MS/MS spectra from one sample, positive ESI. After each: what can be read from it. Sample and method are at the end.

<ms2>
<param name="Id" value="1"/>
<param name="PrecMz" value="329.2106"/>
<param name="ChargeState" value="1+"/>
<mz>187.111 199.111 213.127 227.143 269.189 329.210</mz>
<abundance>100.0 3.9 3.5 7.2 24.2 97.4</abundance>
<label>"C13H15O+" "" "" "C16H19O+" "C19H25O+" "precursor"</label>
</ms2>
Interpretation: Ion formula C21H29O3+; adduct and structure open. RT = 1018 s

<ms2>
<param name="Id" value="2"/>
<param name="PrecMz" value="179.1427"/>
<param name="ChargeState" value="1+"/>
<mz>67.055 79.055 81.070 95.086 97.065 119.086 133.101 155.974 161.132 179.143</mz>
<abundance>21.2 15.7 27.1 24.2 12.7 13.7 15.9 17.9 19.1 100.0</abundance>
<label>"C5H7+" "C6H7+" "C6H9+" "C7H11+" "C6H9O+" "C9H11+" "C10H13+" "" "C12H17+" "precursor"</label>
</ms2>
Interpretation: Ion formula C12H19O+; adduct and structure open. RT = 938 s

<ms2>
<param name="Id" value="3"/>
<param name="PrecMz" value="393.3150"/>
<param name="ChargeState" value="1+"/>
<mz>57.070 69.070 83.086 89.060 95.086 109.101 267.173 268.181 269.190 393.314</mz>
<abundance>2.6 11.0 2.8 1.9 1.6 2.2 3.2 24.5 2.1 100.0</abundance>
<label>"C4H9+" "C5H9+" "C6H11+" "" "C7H11+" "C8H13+" "C19H23O+" "C19H24O+•" "C19H25O+" "precursor"</label>
</ms2>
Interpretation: Ion formula C28H41O+; adduct and structure open. Class: Steroids and steroid derivatives. RT = 1061 s.
Chance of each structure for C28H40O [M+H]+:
  0.10 CC(C)C(C)C=CC(C)C1CC=C2C3=C(CCC21C)C1(C)CCC(=O)C=C1CC3 (in silico)
  0.90 none of these

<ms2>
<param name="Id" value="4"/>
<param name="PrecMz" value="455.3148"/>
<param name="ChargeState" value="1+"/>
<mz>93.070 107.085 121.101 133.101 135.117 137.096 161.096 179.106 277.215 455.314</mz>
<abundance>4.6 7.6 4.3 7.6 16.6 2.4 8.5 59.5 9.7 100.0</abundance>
<label>"C7H9+" "C8H11+" "C9H13+" "C10H13+" "C10H15+" "C9H13O+" "C11H13O+" "C11H15O2+" "C18H29O2+" "precursor"</label>
</ms2>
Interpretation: Ion formula C29H43O4+; adduct and structure open. RT = 1052 s

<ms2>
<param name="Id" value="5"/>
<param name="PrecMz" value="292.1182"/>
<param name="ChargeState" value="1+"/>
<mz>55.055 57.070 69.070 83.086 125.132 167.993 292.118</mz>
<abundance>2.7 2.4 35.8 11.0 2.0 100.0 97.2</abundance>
<label>"" "" "C5H9+" "C6H11+" "" "C7H6NS2+" "precursor"</label>
</ms2>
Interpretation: Likely formula C16H21NS2 ([M+H]+, ion C16H22NS2+). Class: Benzothiazoles. RT = 1036 s

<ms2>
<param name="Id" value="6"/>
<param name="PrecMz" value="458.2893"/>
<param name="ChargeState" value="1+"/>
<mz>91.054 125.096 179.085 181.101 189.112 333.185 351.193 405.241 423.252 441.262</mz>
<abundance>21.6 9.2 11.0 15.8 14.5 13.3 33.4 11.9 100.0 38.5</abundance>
<label>"C7H7+" "C8H13O+" "C14H11+" "C14H13+" "C9H17O4+" "" "" "C27H33O3+" "C27H35O4+" "C27H37O5+"</label>
</ms2>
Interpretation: Ion formula C27H40NO5+; adduct and structure open. RT = 927 s

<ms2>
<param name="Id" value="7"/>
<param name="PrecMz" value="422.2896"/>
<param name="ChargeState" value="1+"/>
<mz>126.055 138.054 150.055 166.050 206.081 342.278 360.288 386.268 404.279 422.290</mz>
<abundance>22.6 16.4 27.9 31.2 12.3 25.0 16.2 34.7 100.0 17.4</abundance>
<label>"C6H8NO2+" "C7H8NO2+" "C8H8NO2+" "C8H8NO3+" "C11H12NO3+" "C23H36NO+" "" "C24H36NO3+" "C24H38NO4+" "precursor"</label>
</ms2>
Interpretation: Ion formula C24H40NO5+; adduct and structure open. RT = 976 s

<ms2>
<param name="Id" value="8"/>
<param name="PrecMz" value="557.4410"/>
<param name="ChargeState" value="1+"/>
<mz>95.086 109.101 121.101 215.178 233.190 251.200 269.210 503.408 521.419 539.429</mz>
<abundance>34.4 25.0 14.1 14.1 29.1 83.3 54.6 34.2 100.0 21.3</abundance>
<label>"C7H11+" "C8H13+" "C9H13+" "C16H23+" "C16H25O+" "C16H27O2+" "C16H29O3+" "C32H55O4+" "C32H57O5+" "C32H59O6+"</label>
</ms2>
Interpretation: Likely formula C32H60O7 ([M+H]+, ion C32H61O7+). RT = 960 s

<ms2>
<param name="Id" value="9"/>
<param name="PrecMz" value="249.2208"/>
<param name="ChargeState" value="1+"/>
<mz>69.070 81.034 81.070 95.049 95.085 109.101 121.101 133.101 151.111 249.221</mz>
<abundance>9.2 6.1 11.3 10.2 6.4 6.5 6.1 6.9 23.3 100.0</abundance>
<label>"C5H9+" "C5H5O+" "C6H9+" "C6H7O+" "C7H11+" "C8H13+" "C9H13+" "C10H13+" "C10H15O+" "precursor"</label>
</ms2>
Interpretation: Ion formula C17H29O+; adduct and structure open. RT = 967 s

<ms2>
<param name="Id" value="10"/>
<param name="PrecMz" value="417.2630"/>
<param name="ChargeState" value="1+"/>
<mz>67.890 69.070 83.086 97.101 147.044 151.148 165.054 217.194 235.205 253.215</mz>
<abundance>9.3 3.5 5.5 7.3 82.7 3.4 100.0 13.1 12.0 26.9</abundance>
<label>"" "" "C6H11+" "C7H13+" "C9H7O2+" "" "C9H9O3+" "C16H25+" "C16H27O+" "C16H29O2+"</label>
</ms2>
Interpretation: Tentative composition C25H37O5+. RT = 1050 s

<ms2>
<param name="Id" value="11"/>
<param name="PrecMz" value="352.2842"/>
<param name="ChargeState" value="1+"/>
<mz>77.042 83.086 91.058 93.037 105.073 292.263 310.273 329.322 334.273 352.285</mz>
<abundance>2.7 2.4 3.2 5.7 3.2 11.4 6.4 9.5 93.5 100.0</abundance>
<label>"" "" "" "" "" "C19H34NO+" "" "" "C21H36NO2+" "precursor"</label>
</ms2>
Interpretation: Ion formula C21H38NO3+; adduct and structure open. RT = 1019 s

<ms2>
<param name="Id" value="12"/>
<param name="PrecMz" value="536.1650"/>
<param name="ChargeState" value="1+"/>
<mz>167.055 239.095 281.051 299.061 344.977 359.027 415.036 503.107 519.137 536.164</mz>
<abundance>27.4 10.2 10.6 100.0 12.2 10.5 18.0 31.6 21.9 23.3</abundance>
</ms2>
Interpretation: Unknown. RT = 1014 s

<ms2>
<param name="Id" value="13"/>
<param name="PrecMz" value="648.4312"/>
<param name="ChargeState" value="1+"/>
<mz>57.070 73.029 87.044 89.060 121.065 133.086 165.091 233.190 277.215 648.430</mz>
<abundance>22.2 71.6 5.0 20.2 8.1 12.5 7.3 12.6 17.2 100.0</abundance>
<label>"C4H9+" "C3H5O2+" "C4H7O2+" "C4H9O2+" "C8H9O+" "C6H13O3+" "C10H13O2+" "C16H25O+" "C18H29O2+" "precursor"</label>
</ms2>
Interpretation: Likely formula C33H58O11 ([M+NH4]+, ion C33H62NO11+). Class: Benzene and substituted derivatives. RT = 1004 s.
Chance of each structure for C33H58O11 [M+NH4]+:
  0.16 CC(C)(C)CC(C)(C)c1ccc(OCCOCCOCCOCCOCCOCCOCCOCCOCCOC=O)cc1 (in silico)
  0.84 none of these

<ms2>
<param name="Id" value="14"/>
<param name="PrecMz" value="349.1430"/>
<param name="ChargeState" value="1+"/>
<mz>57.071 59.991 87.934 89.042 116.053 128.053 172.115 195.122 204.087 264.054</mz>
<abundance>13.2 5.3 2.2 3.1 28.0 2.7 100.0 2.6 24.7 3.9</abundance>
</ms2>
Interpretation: No annotation. RT = 1049 s

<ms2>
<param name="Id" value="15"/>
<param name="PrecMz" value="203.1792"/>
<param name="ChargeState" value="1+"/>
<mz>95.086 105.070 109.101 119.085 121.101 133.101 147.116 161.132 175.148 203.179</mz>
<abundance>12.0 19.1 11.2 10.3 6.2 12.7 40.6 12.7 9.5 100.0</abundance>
<label>"C7H11+" "C8H9+" "C8H13+" "C9H11+" "C9H13+" "C10H13+" "C11H15+" "C12H17+" "C13H19+" "precursor"</label>
</ms2>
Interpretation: Ion formula C15H23+; adduct and structure open. RT = 947 s

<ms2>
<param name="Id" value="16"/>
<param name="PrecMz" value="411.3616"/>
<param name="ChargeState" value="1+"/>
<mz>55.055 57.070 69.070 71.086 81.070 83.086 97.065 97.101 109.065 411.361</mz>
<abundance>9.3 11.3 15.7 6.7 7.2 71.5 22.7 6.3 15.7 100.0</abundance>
<label>"C4H7+" "C4H9+" "C5H9+" "C5H11+" "C6H9+" "C6H11+" "C6H9O+" "C7H13+" "C7H9O+" "precursor"</label>
</ms2>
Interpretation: Ion formula C29H47O+; adduct and structure open. RT = 1078 s

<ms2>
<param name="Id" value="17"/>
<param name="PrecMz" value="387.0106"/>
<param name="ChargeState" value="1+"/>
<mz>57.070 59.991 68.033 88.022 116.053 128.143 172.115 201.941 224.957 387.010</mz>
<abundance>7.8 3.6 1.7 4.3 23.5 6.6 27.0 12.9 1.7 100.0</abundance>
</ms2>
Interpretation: Not annotated. RT = 1002 s

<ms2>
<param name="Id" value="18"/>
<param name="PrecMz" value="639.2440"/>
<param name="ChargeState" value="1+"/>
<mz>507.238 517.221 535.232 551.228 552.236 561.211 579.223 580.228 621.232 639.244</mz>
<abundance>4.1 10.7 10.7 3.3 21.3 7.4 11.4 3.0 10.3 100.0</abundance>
<label>"" "C31H33O7+" "" "C32H31N4O5+" "C32H32N4O5+•" "C30H31N3O8+•" "C33H31N4O6+" "" "C35H33N4O7+" "precursor"</label>
</ms2>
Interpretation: Likely formula C35H34N4O8 ([M+H]+, ion C35H35N4O8+). RT = 1017 s

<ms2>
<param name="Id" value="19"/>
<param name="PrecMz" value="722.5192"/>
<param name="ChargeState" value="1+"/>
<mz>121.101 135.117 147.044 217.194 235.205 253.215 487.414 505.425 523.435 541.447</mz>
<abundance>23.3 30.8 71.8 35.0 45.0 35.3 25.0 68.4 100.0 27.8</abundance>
<label>"C9H13+" "C10H15+" "C9H7O2+" "C16H25+" "C16H27O+" "C16H29O2+" "C32H55O3+" "C32H57O4+" "C32H59O5+" "C32H61O6+"</label>
</ms2>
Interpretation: Likely formula C41H68O9 ([M+NH4]+, ion C41H72NO9+). RT = 1024 s

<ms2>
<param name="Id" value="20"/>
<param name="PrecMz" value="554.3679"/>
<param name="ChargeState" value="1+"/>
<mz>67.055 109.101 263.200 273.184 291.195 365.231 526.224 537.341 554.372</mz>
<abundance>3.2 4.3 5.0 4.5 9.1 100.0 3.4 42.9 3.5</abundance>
<label>"" "C8H13+" "C17H27O2+" "C18H25O2+" "C18H27O3+" "C21H33O5+" "" "C30H49O8+" "precursor"</label>
</ms2>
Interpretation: Tentative composition C30H52NO8+. RT = 1051 s

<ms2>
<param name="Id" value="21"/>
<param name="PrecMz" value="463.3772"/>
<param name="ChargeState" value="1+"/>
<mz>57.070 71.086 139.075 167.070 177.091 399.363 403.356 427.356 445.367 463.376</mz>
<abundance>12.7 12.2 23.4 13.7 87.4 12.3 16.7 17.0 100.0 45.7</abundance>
<label>"C4H9+" "C5H11+" "C8H11O2+" "C9H11O3+" "C11H13O2+" "C28H47O+" "C27H47O2+" "C29H47O2+" "C29H49O3+" "precursor"</label>
</ms2>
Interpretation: Ion formula C29H51O4+; adduct and structure open. RT = 1063 s

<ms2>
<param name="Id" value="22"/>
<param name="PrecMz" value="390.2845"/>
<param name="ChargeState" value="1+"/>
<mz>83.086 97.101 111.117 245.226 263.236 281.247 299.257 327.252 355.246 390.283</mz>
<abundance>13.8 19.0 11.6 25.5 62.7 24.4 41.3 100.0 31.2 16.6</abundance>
<label>"C6H11+" "C7H13+" "C8H15+" "C18H29+" "C18H31O+" "C18H33O2+" "C18H35O3+" "C19H35O4+" "" "precursor"</label>
</ms2>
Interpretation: Likely formula C20H36O6 ([M+NH4]+, ion C20H40NO6+). RT = 995 s

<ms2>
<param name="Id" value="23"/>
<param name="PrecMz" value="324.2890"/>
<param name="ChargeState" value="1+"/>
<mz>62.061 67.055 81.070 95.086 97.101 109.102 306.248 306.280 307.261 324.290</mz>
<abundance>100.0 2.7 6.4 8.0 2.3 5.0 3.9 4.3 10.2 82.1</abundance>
<label>"C2H8NO+" "" "C6H9+" "C7H11+" "" "C8H13+" "" "C20H36NO+" "" "precursor"</label>
</ms2>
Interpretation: [M+H]+ of NAE 18:2, C20H37NO2. RT = 1031 s

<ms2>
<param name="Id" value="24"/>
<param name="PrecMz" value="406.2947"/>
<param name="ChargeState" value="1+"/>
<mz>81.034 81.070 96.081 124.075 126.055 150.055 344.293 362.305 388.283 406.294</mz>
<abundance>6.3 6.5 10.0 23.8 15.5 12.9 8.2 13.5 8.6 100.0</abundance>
<label>"C5H5O+" "C6H9+" "C6H10N+" "C7H10NO+" "C6H8NO2+" "C8H8NO2+" "" "C23H40NO2+" "C24H38NO3+" "precursor"</label>
</ms2>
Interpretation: Ion formula C24H40NO4+; adduct and structure open. RT = 1063 s

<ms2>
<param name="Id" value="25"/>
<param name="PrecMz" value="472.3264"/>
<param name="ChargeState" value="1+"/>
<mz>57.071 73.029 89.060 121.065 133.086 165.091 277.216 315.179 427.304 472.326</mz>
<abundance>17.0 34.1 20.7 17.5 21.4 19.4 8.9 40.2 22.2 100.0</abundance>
<label>"C4H9+" "C3H5O2+" "" "C8H9O+" "" "C10H13O2+" "C18H29O2+" "C16H27O6+" "C24H43O6+" "precursor"</label>
</ms2>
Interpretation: Likely formula C25H42O7 ([M+NH4]+, ion C25H46NO7+). Class: Benzene and substituted derivatives. RT = 1024 s.
Chance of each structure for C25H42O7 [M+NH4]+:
  0.17 CC(C)(C)CC(C)(C)c1ccc(OCCOCCOCCOCCOCCOC=O)cc1 (in silico)
  0.83 none of these

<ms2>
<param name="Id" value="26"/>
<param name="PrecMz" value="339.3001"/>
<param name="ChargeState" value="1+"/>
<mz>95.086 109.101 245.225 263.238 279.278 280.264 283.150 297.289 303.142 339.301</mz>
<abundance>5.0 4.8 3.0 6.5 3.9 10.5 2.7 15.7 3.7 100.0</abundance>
<label>"C7H11+" "C8H13+" "C18H29+" "" "C18H35N2+" "C18H34NO+" "" "C18H37N2O+" "" "precursor"</label>
</ms2>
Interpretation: Ion formula C20H39N2O2+; adduct and structure open. RT = 986 s

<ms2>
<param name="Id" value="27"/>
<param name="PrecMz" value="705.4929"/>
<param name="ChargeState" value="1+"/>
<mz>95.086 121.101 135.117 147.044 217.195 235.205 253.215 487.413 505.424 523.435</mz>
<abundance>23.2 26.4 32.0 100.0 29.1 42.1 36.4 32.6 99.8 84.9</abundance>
<label>"C7H11+" "C9H13+" "C10H15+" "C9H7O2+" "C16H25+" "C16H27O+" "C16H29O2+" "C32H55O3+" "C32H57O4+" "C32H59O5+"</label>
</ms2>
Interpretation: Likely formula C41H68O9 ([M+H]+, ion C41H69O9+). RT = 1022 s

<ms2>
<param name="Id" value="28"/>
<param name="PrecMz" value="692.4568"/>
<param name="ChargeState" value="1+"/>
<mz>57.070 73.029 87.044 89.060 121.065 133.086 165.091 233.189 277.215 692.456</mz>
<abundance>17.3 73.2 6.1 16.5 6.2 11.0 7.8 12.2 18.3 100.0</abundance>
<label>"C4H9+" "C3H5O2+" "C4H7O2+" "C4H9O2+" "C8H9O+" "C6H13O3+" "C10H13O2+" "C16H25O+" "C18H29O2+" "precursor"</label>
</ms2>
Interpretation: Likely formula C35H62O12 ([M+NH4]+, ion C35H66NO12+). RT = 999 s.
Chance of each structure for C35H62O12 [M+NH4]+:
  0.15 CC(C)(C)CC(C)(C)c1ccc(OCCOCCOCCOCCOCCOCCOCCOCCOCCOCCOC=O)cc1 (in silico)
  0.85 none of these

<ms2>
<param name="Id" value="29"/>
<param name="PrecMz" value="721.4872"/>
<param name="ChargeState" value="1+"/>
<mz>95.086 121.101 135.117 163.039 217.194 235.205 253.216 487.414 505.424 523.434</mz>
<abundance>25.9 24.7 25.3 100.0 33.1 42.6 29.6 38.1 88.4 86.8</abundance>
<label>"C7H11+" "C9H13+" "C10H15+" "C9H7O3+" "C16H25+" "C16H27O+" "C16H29O2+" "C32H55O3+" "C32H57O4+" "C32H59O5+"</label>
</ms2>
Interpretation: Likely formula C41H68O10 ([M+H]+, ion C41H69O10+). RT = 985 s

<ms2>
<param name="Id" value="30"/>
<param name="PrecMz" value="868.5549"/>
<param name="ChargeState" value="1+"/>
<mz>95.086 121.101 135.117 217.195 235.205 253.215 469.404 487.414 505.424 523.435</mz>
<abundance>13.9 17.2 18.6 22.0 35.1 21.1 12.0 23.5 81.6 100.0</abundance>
<label>"C7H11+" "C9H13+" "C10H15+" "C16H25+" "C16H27O+" "C16H29O2+" "C32H53O2+" "C32H55O3+" "C32H57O4+" "C32H59O5+"</label>
</ms2>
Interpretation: Likely formula C50H74O11 ([M+NH4]+, ion C50H78NO11+). RT = 1054 s

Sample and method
Organism: Solanum asperum
Instrument: Q Exactive Plus
Preparation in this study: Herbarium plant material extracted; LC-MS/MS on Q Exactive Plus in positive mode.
Run details: method: positive mode, Q Exactive Plus; material: herbarium plant specimen
Study: RFA Herbarium Solanum samples 2018
Repository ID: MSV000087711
